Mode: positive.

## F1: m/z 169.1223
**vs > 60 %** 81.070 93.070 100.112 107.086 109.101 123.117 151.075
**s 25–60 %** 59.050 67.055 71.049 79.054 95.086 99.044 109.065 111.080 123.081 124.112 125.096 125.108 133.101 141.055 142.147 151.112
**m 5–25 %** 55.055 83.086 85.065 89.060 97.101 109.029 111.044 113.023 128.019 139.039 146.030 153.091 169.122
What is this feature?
Likely formula C10H16O2 ([M+H]+, ion C10H17O2+). Confidence 1.00. Retention 152 s.
Annotated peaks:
  169.122 C10H17O2+ precursor
  153.091 C9H13O2+ loss of CH4
  151.112 C10H15O+ loss of H2O
  133.101 C10H13+ loss of 2 H2O
  125.096 C8H13O+ loss of C2H4O
  123.117 C9H15+ loss of CH2O2
  123.081 C8H11O+ loss of C2H6O
  111.080 C7H11O+ loss of C3H6O
  111.044 C6H7O2+ loss of C4H10
  109.101 C8H13+ loss of C2H4O2
  109.065 C7H9O+ loss of C3H8O
  107.086 C8H11+ loss of C2H6O2
  99.044 C5H7O2+ loss of C5H10
  97.101 C7H13+ loss of C3H4O2
  95.086 C7H11+ loss of C3H6O2
  93.070 C7H9+ loss of C3H8O2
  85.065 C5H9O+ loss of C5H8O
  83.086 C6H11+ loss of C4H6O2
  81.070 C6H9+ loss of C4H8O2
  79.054 C6H7+ loss of C4H10O2
  71.049 C4H7O+ loss of C6H10O
  67.055 C5H7+
  59.050 C3H7O+
  55.055 C4H7+
Structure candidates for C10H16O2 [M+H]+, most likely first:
  Jasmine lactone, CCC=CCC1CCCC(=O)O1 (0.38)
  Geranic acid, CC(C)=CCCC(C)=CC(=O)O (0.06)
  1-hydroxylimonen-2-one, C=C(C)C1CCC(C)(O)C(=O)C1 (0.05)
  8-oxogeraniol, CC(C=O)=CCCC(C)=CCO (0.03)
  not listed (0.48)

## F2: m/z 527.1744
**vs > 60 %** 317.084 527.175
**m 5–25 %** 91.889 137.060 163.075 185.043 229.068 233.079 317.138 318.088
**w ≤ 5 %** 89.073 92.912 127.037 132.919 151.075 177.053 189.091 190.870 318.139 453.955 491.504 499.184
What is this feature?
Likely formula C22H32O13 ([M+Na]+, ion C22H32NaO13+). Confidence 0.96. Retention 153 s.
Annotated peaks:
  527.175 C22H32NaO13+ precursor
  317.138 C18H21O5+
  317.084 C11H18NaO9+
  233.079 C11H14NaO4+
  229.068 C8H14NaO6+
  185.043 C6H10NaO5+
  163.075 C10H11O2+
  151.075 C9H11O2+
  137.060 C8H9O2+
  127.037 C4H8NaO3+
Structure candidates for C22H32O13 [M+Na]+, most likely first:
  COc1cc(C=CCO)cc(OC)c1OC1OC(COC2OCC(O)(CO)C2O)C(O)C(O)C1O (0.17)
  not listed (0.83)

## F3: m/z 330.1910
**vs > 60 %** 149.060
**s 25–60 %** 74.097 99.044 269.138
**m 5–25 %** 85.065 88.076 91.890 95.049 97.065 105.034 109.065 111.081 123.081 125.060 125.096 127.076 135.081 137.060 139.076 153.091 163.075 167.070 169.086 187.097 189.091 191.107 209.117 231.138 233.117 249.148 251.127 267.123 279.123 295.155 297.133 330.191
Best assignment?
Ion formula C16H28NO6+; adduct and structure open. Confidence 1.00. Retention 154 s.
Annotated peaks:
  330.191 C16H28NO6+ precursor
  295.155 C16H23O5+ loss of H2O + NH3
  269.138 C14H21O5+ loss of C2H7NO
  267.123 C14H19O5+ loss of C2H9NO
  251.127 C14H19O4+ loss of C2H9NO2
  249.148 C15H21O3+ loss of CH7NO3
  233.117 C14H17O3+ loss of C2H11NO3
  231.138 C15H19O2+ loss of CH9NO4
  209.117 C12H17O3+
  187.097 C9H15O4+
  169.086 C9H13O3+
  167.070 C9H11O3+
  163.075 C10H11O2+
  153.091 C9H13O2+
  149.060 C9H9O2+
  139.076 C8H11O2+
  137.060 C8H9O2+
  135.081 C9H11O+
  127.076 C7H11O2+
  125.096 C8H13O+
  125.060 C7H9O2+
  123.081 C8H11O+
  111.081 C7H11O+
  109.065 C7H9O+
  105.034 C7H5O+
  99.044 C5H7O2+
  97.065 C6H9O+
  95.049 C6H7O+
  85.065 C5H9O+

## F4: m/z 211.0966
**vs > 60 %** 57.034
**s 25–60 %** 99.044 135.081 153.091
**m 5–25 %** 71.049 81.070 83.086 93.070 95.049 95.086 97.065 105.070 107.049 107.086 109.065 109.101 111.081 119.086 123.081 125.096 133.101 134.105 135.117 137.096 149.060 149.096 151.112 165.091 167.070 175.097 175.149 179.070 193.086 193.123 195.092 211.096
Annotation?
Ion formula C11H15O4+; adduct and structure open. Confidence 1.00. Retention 154 s.
Annotated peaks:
  211.096 C11H15O4+ precursor
  193.086 C11H13O3+ loss of H2O
  179.070 C10H11O3+ loss of CH4O
  167.070 C9H11O3+ loss of C2H4O
  165.091 C10H13O2+ loss of CH2O2
  153.091 C9H13O2+ loss of C2H2O2
  149.096 C10H13O+ loss of CH2O3
  149.060 C9H9O2+ loss of C2H6O2
  137.096 C9H13O+ loss of C2H2O3
  135.081 C9H11O+ loss of C2H4O3
  133.101 C10H13+ loss of CH2O4
  125.096 C8H13O+ loss of C3H2O3
  123.081 C8H11O+ loss of C3H4O3
  119.086 C9H11+ loss of C2H4O4
  111.081 C7H11O+
  109.101 C8H13+
  109.065 C7H9O+
  107.086 C8H11+
  107.049 C7H7O+
  105.070 C8H9+
  99.044 C5H7O2+
  97.065 C6H9O+
  95.086 C7H11+
  95.049 C6H7O+
  93.070 C7H9+
  83.086 C6H11+
  81.070 C6H9+
  71.049 C4H7O+
  57.034 C3H5O+

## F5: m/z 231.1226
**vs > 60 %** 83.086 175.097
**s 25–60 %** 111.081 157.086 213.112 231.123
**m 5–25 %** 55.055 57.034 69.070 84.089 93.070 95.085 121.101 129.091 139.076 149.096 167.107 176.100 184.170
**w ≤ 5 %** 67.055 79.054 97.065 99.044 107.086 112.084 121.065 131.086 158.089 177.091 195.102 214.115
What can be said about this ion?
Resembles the [M+H]+ spectrum of Suberyl glycine (O=C(O)CCCCCCC(=O)NCC(=O)O, m/z 232.1179); the precursor differs by +CH -N. Likely C11H18O5, observed as [M+H]+. The link is tentative. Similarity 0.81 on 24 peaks. Retention 155 s.
Annotated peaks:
  231.123 C11H19O5+ precursor
  213.112 C11H17O4+ loss of H2O
  195.102 C11H15O3+ loss of 2 H2O
  175.097 C8H15O4+ loss of C3H4O
  167.107 C10H15O2+ loss of CH2O2 + H2O
  157.086 C8H13O3+ loss of C3H6O2
  149.096 C10H13O+ loss of CH6O4
  139.076 C8H11O2+ loss of C3H8O3
  129.091 C7H13O2+
  121.065 C8H9O+
  111.081 C7H11O+
  97.065 C6H9O+
  95.085 C7H11+
  93.070 C7H9+
  83.086 C6H11+
  79.054 C6H7+
  69.070 C5H9+
  67.055 C5H7+
  55.055 C4H7+

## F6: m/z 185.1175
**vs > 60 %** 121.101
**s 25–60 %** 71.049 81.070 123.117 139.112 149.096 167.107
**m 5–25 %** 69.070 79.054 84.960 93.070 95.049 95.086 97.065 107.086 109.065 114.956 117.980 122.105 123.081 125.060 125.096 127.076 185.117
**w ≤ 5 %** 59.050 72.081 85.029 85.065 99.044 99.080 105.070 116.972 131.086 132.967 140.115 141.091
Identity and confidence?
Likely formula C10H16O3 ([M+H]+, ion C10H17O3+). Confidence 0.94. Retention 155 s.
Annotated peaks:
  185.117 C10H17O3+ precursor
  167.107 C10H15O2+ loss of H2O
  149.096 C10H13O+ loss of 2 H2O
  141.091 C8H13O2+ loss of C2H4O
  139.112 C9H15O+ loss of CH2O2
  131.086 C10H11+ loss of 3 H2O
  127.076 C7H11O2+ loss of C3H6O
  125.096 C8H13O+ loss of C2H4O2
  125.060 C7H9O2+ loss of C3H8O
  123.117 C9H15+ loss of CH2O3
  123.081 C8H11O+ loss of C2H6O2
  121.101 C9H13+ loss of CH2O2 + H2O
  109.065 C7H9O+ loss of C3H8O2
  107.086 C8H11+ loss of C2H6O3
  105.070 C8H9+ loss of C2H8O3
  97.065 C6H9O+ loss of C4H8O2
  95.086 C7H11+ loss of C3H6O3
  95.049 C6H7O+ loss of C4H10O2
  93.070 C7H9+ loss of C3H8O3
  85.065 C5H9O+
  81.070 C6H9+
  79.054 C6H7+
  71.049 C4H7O+
  69.070 C5H9+
  59.050 C3H7O+

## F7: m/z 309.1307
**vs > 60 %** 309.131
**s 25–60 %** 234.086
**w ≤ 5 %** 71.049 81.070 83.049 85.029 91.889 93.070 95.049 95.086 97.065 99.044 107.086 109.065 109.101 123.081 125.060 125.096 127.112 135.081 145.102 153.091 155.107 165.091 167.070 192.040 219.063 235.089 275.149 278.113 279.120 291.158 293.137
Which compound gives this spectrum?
Likely formula C14H22O6 ([M+Na]+, ion C14H22NaO6+). Confidence 0.94. Retention 156 s.
Annotated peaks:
  309.131 C14H22NaO6+ precursor
  234.086 C11H15NaO4+•
  219.063 C10H12NaO4+ loss of C4H10O2
  165.091 C10H13O2+
  153.091 C9H13O2+
  145.102 C11H13+
  125.096 C8H13O+
  125.060 C7H9O2+
  123.081 C8H11O+
  109.065 C7H9O+
  107.086 C8H11+
  99.044 C5H7O2+
  95.086 C7H11+
  95.049 C6H7O+
  93.070 C7H9+
  85.029 C4H5O2+
  81.070 C6H9+
Structure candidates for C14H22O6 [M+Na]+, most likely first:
  COc1cc(CCCO)cc(OC)c1OC(CO)CO (0.52)
  not listed (0.48)

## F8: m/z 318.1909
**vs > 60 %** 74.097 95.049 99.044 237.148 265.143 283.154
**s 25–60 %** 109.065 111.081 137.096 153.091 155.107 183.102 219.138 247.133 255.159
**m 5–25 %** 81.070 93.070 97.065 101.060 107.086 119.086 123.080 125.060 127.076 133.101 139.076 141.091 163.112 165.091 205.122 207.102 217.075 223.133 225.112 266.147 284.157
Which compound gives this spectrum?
Ion formula C15H28NO6+; adduct and structure open. Confidence 1.00. Retention 157 s.
Annotated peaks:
  283.154 C15H23O5+ loss of H2O + NH3
  265.143 C15H21O4+ loss of 2 H2O + NH3
  255.159 C14H23O4+ loss of CH5NO2
  247.133 C15H19O3+ loss of H9NO3
  237.148 C14H21O3+ loss of CH7NO3
  225.112 C12H17O4+ loss of C3H11NO2
  223.133 C13H19O3+ loss of C2H9NO3
  219.138 C14H19O2+ loss of CH9NO4
  207.102 C12H15O3+
  205.122 C13H17O2+
  183.102 C10H15O3+
  165.091 C10H13O2+
  163.112 C11H15O+
  155.107 C9H15O2+
  153.091 C9H13O2+
  141.091 C8H13O2+
  139.076 C8H11O2+
  137.096 C9H13O+
  133.101 C10H13+
  127.076 C7H11O2+
  125.060 C7H9O2+
  123.080 C8H11O+
  119.086 C9H11+
  111.081 C7H11O+
  109.065 C7H9O+
  107.086 C8H11+
  101.060 C5H9O2+
  99.044 C5H7O2+
  97.065 C6H9O+
  95.049 C6H7O+
  93.070 C7H9+
  81.070 C6H9+

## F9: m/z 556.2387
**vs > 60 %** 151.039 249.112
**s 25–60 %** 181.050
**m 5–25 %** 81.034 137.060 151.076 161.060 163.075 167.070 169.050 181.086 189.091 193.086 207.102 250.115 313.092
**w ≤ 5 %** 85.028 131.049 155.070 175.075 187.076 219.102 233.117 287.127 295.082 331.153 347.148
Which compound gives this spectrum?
Likely formula C26H34O12 ([M+NH4]+, ion C26H38NO12+). Confidence 0.95. Retention 157 s.
Annotated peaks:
  347.148 C19H23O6+
  331.153 C19H23O5+
  313.092 C14H17O8+
  295.082 C14H15O7+
  249.112 C14H17O4+
  207.102 C12H15O3+
  193.086 C11H13O3+
  189.091 C12H13O2+
  187.076 C12H11O2+
  181.086 C10H13O3+
  181.050 C9H9O4+
  169.050 C8H9O4+
  167.070 C9H11O3+
  163.075 C10H11O2+
  161.060 C10H9O2+
  155.070 C8H11O3+
  151.076 C9H11O2+
  151.039 C8H7O3+
  137.060 C8H9O2+
  131.049 C9H7O+
  81.034 C5H5O+

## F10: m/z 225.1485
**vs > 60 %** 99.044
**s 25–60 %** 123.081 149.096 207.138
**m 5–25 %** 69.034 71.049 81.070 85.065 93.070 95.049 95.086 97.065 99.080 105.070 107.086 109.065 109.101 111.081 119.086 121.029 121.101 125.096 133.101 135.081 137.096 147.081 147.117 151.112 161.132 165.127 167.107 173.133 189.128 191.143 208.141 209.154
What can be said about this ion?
Ion formula C13H21O3+; adduct and structure open. Confidence 1.00. Retention 157 s.
Annotated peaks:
  207.138 C13H19O2+ loss of H2O
  189.128 C13H17O+ loss of 2 H2O
  167.107 C10H15O2+ loss of C3H6O
  165.127 C11H17O+ loss of C2H4O2
  161.132 C12H17+ loss of CH2O2 + H2O
  151.112 C10H15O+ loss of C3H6O2
  149.096 C10H13O+ loss of C3H8O2
  147.117 C11H15+ loss of C2H6O3
  147.081 C10H11O+ loss of C3H10O2
  137.096 C9H13O+ loss of C4H8O2
  135.081 C9H11O+ loss of C4H10O2
  133.101 C10H13+ loss of C3H8O3
  125.096 C8H13O+
  123.081 C8H11O+
  121.101 C9H13+
  121.029 C7H5O2+
  119.086 C9H11+
  111.081 C7H11O+
  109.101 C8H13+
  109.065 C7H9O+
  107.086 C8H11+
  105.070 C8H9+
  99.080 C6H11O+
  99.044 C5H7O2+
  97.065 C6H9O+
  95.086 C7H11+
  95.049 C6H7O+
  93.070 C7H9+
  85.065 C5H9O+
  81.070 C6H9+
  71.049 C4H7O+
  69.034 C4H5O+

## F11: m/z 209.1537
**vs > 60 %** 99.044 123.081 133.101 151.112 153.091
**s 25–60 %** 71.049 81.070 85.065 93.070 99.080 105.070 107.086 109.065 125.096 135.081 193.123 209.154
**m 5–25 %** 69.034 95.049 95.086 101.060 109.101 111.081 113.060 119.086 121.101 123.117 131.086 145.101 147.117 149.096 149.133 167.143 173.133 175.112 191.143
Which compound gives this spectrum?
Ion formula C13H21O2+; adduct and structure open. Confidence 1.00. Retention 158 s.
Annotated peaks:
  209.154 C13H21O2+ precursor
  193.123 C12H17O2+ loss of CH4
  191.143 C13H19O+ loss of H2O
  175.112 C12H15O+ loss of CH6O
  173.133 C13H17+ loss of 2 H2O
  167.143 C11H19O+ loss of C2H2O
  153.091 C9H13O2+ loss of C4H8
  151.112 C10H15O+ loss of C3H6O
  149.133 C11H17+ loss of C2H4O2
  149.096 C10H13O+ loss of C3H8O
  147.117 C11H15+ loss of C2H6O2
  145.101 C11H13+ loss of C2H8O2
  135.081 C9H11O+ loss of C4H10O
  133.101 C10H13+ loss of C3H8O2
  131.086 C10H11+ loss of C3H10O2
  125.096 C8H13O+ loss of C5H8O
  123.117 C9H15+ loss of C4H6O2
  123.081 C8H11O+ loss of C5H10O
  121.101 C9H13+ loss of C4H8O2
  119.086 C9H11+ loss of C4H10O2
  113.060 C6H9O2+ loss of C7H12
  111.081 C7H11O+ loss of C6H10O
  109.101 C8H13+
  109.065 C7H9O+
  107.086 C8H11+
  105.070 C8H9+
  101.060 C5H9O2+
  99.080 C6H11O+
  99.044 C5H7O2+
  95.086 C7H11+
  95.049 C6H7O+
  93.070 C7H9+
  85.065 C5H9O+
  81.070 C6H9+
  71.049 C4H7O+
  69.034 C4H5O+

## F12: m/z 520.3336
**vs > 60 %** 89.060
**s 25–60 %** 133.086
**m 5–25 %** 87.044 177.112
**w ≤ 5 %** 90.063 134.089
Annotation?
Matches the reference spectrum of undecaethylene glycol. Formula C22H46O12, ion [M+NH4]+, structure OCCOCCOCCOCCOCCOCCOCCOCCOCCOCCOCCO. Stereochemistry is not determined. Retention 158 s.
Annotated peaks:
  177.112 C8H17O4+
  133.086 C6H13O3+
  89.060 C4H9O2+
  87.044 C4H7O2+

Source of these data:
Organism: Homo sapiens
Instrument: Q Exactive
Preparation in this study: Swab extracts dissolved in methanol:water (50:50); 5 ul injection; Q Exactive Thermo mass spectrometer, LC-MS/MS.
Study design: Pilot test of skin swab samples from people analysed by untargeted LC-MS/MS.
Sample: extract: methanol:water (50:50); method: Q Exactive, LC-MS/MS; material: skin swab
Project: CMI Loreal pilot swab samples test
